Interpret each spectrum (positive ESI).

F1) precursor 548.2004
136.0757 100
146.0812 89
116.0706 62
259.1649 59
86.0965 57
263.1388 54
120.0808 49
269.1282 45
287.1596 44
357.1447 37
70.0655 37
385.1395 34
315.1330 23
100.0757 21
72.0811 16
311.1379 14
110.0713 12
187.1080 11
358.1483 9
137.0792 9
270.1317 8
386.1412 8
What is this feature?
C29H30N3O8+; most likely C29H29N3O8 as [M+H]+. No structure assigned. Likely class: Carboxylic acids and derivatives. Confidence 0.99. Retention 2.7 min.
Candidates for C29H29N3O8 [M+H]+, with the chance of each: 0.36 CC(=O)NC1Cc2cccc(c2)Oc2cc(ccc2O)CC(C(=O)O)NC(=O)C(Cc2ccc(O)cc2)NC1=O | 0.20 CC(=O)NC1Cc2ccc(cc2)Oc2cc(ccc2O)CC(C(=O)O)N=C(O)C(Cc2ccc(O)cc2)N=C1O | 0.44 none of these
Peak assignments: m/z 70.0655 C4H8N+ | m/z 72.0811 C4H10N+ | m/z 86.0965 C5H12N+ | m/z 100.0757 C5H10NO+ | m/z 110.0713 C5H8N3+ | m/z 116.0706 C5H10NO2+ | m/z 120.0808 C8H10N+ | m/z 136.0757 C8H10NO+ | m/z 146.0812 C6H12NO3+ | m/z 187.1080 C8H15N2O3+ | m/z 263.1388 C14H19N2O3+ | m/z 269.1282 C16H17N2O2+ | m/z 311.1379 C18H19N2O3+ | m/z 315.1330 C17H19N2O4+ | m/z 357.1447 C19H21N2O5+ | m/z 385.1395 C20H21N2O6+

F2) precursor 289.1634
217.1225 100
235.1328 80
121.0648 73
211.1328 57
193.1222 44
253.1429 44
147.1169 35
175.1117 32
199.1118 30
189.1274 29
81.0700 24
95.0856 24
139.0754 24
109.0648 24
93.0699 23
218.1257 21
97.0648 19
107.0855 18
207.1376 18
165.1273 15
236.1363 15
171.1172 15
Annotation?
C14H25O6+; most likely C14H24O6 as [M+H]+. No structure assigned. Confidence 0.99. Retention 2.7 min.
Candidates for C14H24O6 [M+H]+, with the chance of each: 0.30 3,10-dihydroxy-4,9-dimethyldodec-6-enedioic acid, CC(CC=CCC(C)C(O)CC(=O)O)C(O)CC(=O)O | 0.70 none of these
Peak assignments: m/z 81.0700 C6H9+ | m/z 93.0699 C7H9+ | m/z 95.0856 C7H11+ | m/z 97.0648 C6H9O+ | m/z 107.0855 C8H11+ | m/z 109.0648 C7H9O+ | m/z 121.0648 C8H9O+ | m/z 139.0754 C8H11O2+ | m/z 147.1169 C11H15+ | m/z 165.1273 C11H17O+ | m/z 171.1172 C13H15+ | m/z 175.1117 C12H15O+ | m/z 189.1274 C13H17O+ | m/z 193.1222 C12H17O2+ loss of C2H8O4 | m/z 199.1118 C14H15O+ loss of H10O5 | m/z 207.1376 C13H19O2+ loss of CH6O4 | m/z 211.1328 C12H19O3+ loss of C2H6O3 | m/z 217.1225 C14H17O2+ loss of H8O4 | m/z 235.1328 C14H19O3+ loss of 3 H2O | m/z 253.1429 C14H21O4+ loss of 2 H2O

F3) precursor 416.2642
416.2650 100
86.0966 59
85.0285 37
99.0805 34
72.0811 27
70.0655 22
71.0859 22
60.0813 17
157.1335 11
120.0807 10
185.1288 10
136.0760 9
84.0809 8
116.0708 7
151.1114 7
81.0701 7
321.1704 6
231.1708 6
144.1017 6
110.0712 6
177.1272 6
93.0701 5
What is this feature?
C21H38NO7+; most likely C21H37NO7 as [M+H]+. No structure assigned. Likely class: Fatty Acyls. Confidence 0.94. Retention 2.6 min.
Peak assignments: m/z 60.0813 C3H10N+ | m/z 70.0655 C4H8N+ | m/z 71.0859 C5H11+ | m/z 72.0811 C4H10N+ | m/z 81.0701 C6H9+ | m/z 84.0809 C5H10N+ | m/z 85.0285 C4H5O2+ | m/z 86.0966 C5H12N+ | m/z 93.0701 C7H9+ | m/z 99.0805 C6H11O+ | m/z 116.0708 C5H10NO2+ | m/z 120.0807 C8H10N+ | m/z 136.0760 C8H10NO+ | m/z 144.1017 C7H14NO2+ | m/z 151.1114 C10H15O+ | m/z 177.1272 C12H17O+ | m/z 321.1704 C18H25O5+ loss of C3H13NO2 | m/z 416.2650 C21H38NO7+ (precursor)

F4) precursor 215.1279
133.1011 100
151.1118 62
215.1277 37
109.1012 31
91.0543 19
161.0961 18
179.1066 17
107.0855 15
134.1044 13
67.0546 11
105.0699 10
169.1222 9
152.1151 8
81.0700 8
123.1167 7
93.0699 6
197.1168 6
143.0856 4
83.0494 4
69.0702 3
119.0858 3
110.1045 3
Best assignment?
Composition C11H19O4+; not identified further. Confidence 1.00. Retention 2.7 min.
Peak assignments: m/z 67.0546 C5H7+ | m/z 81.0700 C6H9+ | m/z 91.0543 C7H7+ | m/z 93.0699 C7H9+ | m/z 105.0699 C8H9+ | m/z 107.0855 C8H11+ | m/z 109.1012 C8H13+ | m/z 123.1167 C9H15+ loss of C2H4O4 | m/z 133.1011 C10H13+ loss of CH6O4 | m/z 143.0856 C11H11+ loss of H8O4 | m/z 151.1118 C10H15O+ loss of CH2O2 + H2O | m/z 161.0961 C11H13O+ loss of 3 H2O | m/z 169.1222 C10H17O2+ loss of CH2O2 | m/z 179.1066 C11H15O2+ loss of 2 H2O | m/z 197.1168 C11H17O3+ loss of H2O | m/z 215.1277 C11H19O4+ (precursor)

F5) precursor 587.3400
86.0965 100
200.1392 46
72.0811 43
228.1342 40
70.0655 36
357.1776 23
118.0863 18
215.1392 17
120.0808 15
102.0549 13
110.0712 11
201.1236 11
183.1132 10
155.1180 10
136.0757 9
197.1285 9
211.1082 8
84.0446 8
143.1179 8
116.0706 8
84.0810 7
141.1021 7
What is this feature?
C26H47N6O9+; most likely C26H46N6O9 as [M+H]+. No structure assigned. Confidence 0.96. Retention 2.6 min.
Peak assignments: m/z 70.0655 C4H8N+ | m/z 72.0811 C4H10N+ | m/z 84.0446 C4H6NO+ | m/z 84.0810 C5H10N+ | m/z 86.0965 C5H12N+ | m/z 102.0549 C4H8NO2+ | m/z 110.0712 C5H8N3+ | m/z 116.0706 C5H10NO2+ | m/z 118.0863 C5H12NO2+ | m/z 120.0808 C8H10N+ | m/z 136.0757 C8H10NO+ | m/z 141.1021 C7H13N2O+ | m/z 143.1179 C7H15N2O+ | m/z 155.1180 C8H15N2O+ | m/z 183.1132 C9H15N2O2+ | m/z 197.1285 C10H17N2O2+ | m/z 200.1392 C9H18N3O2+ | m/z 201.1236 C9H17N2O3+ | m/z 211.1082 C10H15N2O3+ | m/z 215.1392 C10H19N2O3+ | m/z 228.1342 C10H18N3O3+ | m/z 357.1776 C15H25N4O6+

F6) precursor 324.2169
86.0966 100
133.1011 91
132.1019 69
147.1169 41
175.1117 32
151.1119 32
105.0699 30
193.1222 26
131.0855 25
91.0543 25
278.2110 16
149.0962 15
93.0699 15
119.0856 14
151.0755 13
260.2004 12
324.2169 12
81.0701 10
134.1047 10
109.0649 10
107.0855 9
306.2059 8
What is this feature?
Formula C18H29NO4, ion [M+H]+. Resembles JA-L-Ile (CCC=CCC1C(=O)CCC1CC(=O)NC(C(=O)O)C(C)CC) but not peak for peak; possibly an isomer. (Organic acids and derivatives / Carboxylic acids and derivatives). Retention 2.8 min.
Peak assignments: m/z 81.0701 C6H9+ | m/z 86.0966 C5H12N+ | m/z 91.0543 C7H7+ | m/z 93.0699 C7H9+ | m/z 105.0699 C8H9+ | m/z 107.0855 C8H11+ | m/z 109.0649 C7H9O+ | m/z 119.0856 C9H11+ | m/z 131.0855 C10H11+ | m/z 132.1019 C6H14NO2+ | m/z 133.1011 C10H13+ | m/z 147.1169 C11H15+ | m/z 149.0962 C10H13O+ | m/z 151.1119 C10H15O+ | m/z 175.1117 C12H15O+ | m/z 193.1222 C12H17O2+ | m/z 260.2004 C17H26NO+ loss of CH2O2 + H2O | m/z 278.2110 C17H28NO2+ loss of CH2O2 | m/z 306.2059 C18H28NO3+ loss of H2O | m/z 324.2169 C18H30NO4+ (precursor)

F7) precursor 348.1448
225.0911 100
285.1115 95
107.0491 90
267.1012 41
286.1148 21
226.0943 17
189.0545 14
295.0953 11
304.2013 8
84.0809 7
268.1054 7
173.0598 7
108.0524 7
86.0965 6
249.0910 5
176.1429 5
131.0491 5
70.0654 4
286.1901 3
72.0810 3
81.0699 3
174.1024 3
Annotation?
C18H22NO6+; most likely C18H18O6 as [M+NH4]+. No structure assigned. Confidence 0.99. Retention 2.8 min.
Peak assignments: m/z 107.0491 C7H7O+ | m/z 131.0491 C9H7O+ | m/z 173.0598 C11H9O2+ | m/z 176.1429 C12H18N+ | m/z 189.0545 C11H9O3+ | m/z 225.0911 C15H13O2+ | m/z 249.0910 C17H13O2+ loss of CH9NO4 | m/z 267.1012 C17H15O3+ loss of CH7NO3 | m/z 285.1115 C17H17O4+ loss of CH5NO2 | m/z 295.0953 C18H15O4+ loss of 2 H2O + NH3

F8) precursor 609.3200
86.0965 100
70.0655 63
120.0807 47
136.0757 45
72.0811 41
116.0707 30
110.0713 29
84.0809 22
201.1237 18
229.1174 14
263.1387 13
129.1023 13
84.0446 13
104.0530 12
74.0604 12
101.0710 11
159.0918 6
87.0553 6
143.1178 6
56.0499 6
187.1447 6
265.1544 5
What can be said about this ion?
C26H46N6NaO9+; most likely C26H46N6O9 as [M+Na]+. No structure assigned. Another ion of the same compound would help confirm this. Confidence 0.90. Retention 2.6 min.
Peak assignments: m/z 56.0499 C3H6N+ | m/z 70.0655 C4H8N+ | m/z 72.0811 C4H10N+ | m/z 74.0604 C3H8NO+ | m/z 84.0446 C4H6NO+ | m/z 84.0809 C5H10N+ | m/z 86.0965 C5H12N+ | m/z 87.0553 C3H7N2O+ | m/z 101.0710 C4H9N2O+ | m/z 110.0713 C5H8N3+ | m/z 116.0707 C5H10NO2+ | m/z 120.0807 C8H10N+ | m/z 129.1023 C6H13N2O+ | m/z 136.0757 C8H10NO+ | m/z 143.1178 C7H15N2O+ | m/z 159.0918 C10H11N2+

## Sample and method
Species: Mus musculus
Mass spectrometer: Q Exactive
Preparation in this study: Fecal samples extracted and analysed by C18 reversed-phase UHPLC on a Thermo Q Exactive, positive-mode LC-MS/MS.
Study design: Fecal metabolomics of mice subjected to sleep disruption compared with undisturbed controls. Mice on regular chow or high-fat diet were sampled before sleep disruption and 2 and 4 days after it began.
Time: day 2 of sleep disruption
Medium: regular chow diet
Treatment: control (no sleep disruption)
Material: feces
Method: C18 RP UHPLC, Q Exactive, positive mode
Strain: C57BL/6N
Latitude and longitude as deposited: 42.06 N, 87.67 W
Study: ONR MouseStudy
Tags: Sleep Disruption
MassIVE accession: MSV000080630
